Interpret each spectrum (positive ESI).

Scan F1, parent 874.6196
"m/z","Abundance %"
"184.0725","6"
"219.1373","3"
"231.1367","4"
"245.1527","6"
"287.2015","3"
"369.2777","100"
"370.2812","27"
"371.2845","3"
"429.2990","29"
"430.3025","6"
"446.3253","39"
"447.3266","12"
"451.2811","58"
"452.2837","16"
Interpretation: C54H84NO8+; most likely C27H40O4 as [2M+NH4]+. No structure assigned. This ion alone may not settle the call. RT 15.0 min.
Peak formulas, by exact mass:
  451.2811 = C29H39O4+
  446.3253 = C27H44NO4+
  429.2990 = C27H41O4+
  369.2777 = C25H37O2+
  245.1527 = C16H21O2+

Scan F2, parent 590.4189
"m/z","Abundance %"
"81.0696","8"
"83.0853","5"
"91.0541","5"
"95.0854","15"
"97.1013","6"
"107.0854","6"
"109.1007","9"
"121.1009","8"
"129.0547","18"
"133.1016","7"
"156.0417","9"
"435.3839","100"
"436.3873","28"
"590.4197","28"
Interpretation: Ion formula C31H61NO7P+; adduct and structure open. Class: Glycerophospholipids. RT 15.1 min.
Peak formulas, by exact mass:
  590.4197 = C31H61NO7P+ precursor
  435.3839 = C28H51O3+
  156.0417 = C3H11NO4P+
  133.1016 = C10H13+
  129.0547 = C6H9O3+
  121.1009 = C9H13+
  109.1007 = C8H13+
  107.0854 = C8H11+
  97.1013 = C7H13+
  95.0854 = C7H11+
  91.0541 = C7H7+
  83.0853 = C6H11+
  81.0696 = C6H9+

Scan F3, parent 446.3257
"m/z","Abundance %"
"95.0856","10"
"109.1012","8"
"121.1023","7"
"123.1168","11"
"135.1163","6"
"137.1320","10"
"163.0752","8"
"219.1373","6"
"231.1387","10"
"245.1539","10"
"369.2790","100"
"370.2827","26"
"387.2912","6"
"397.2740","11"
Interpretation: C27H44NO4+; most likely C27H40O4 as [M+NH4]+. No structure assigned. Class: Prenol lipids. RT 15.1 min.
Candidates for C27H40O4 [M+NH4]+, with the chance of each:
  CC(=O)OC1CC2C3(C)CCCC(C)(C)C3CCC2(C)C2CCC3=C(COC3=O)C12C 21%
  CC(=O)OC1CC2C3(C)CCCC(C)(C)C3CCC2(C)C2CC=C(C=O)C(C=O)C12C 15%
  none of these 64%
Peak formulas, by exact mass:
  397.2740 = C26H37O3+ loss of CH7NO
  387.2912 = C25H39O3+ loss of C2H5NO
  369.2790 = C25H37O2+ loss of C2H7NO2
  245.1539 = C16H21O2+
  231.1387 = C15H19O2+
  219.1373 = C14H19O2+
  163.0752 = C10H11O2+
  137.1320 = C10H17+
  135.1163 = C10H15+
  123.1168 = C9H15+
  121.1023 = C9H13+
  109.1012 = C8H13+
  95.0856 = C7H11+

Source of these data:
Species: Hyrtios (sponge)
Extract: dichloromethane-methanol (1:1)
Setting: Solomon Islands
Method: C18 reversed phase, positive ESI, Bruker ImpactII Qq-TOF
Material: frozen sponge tissue
Title: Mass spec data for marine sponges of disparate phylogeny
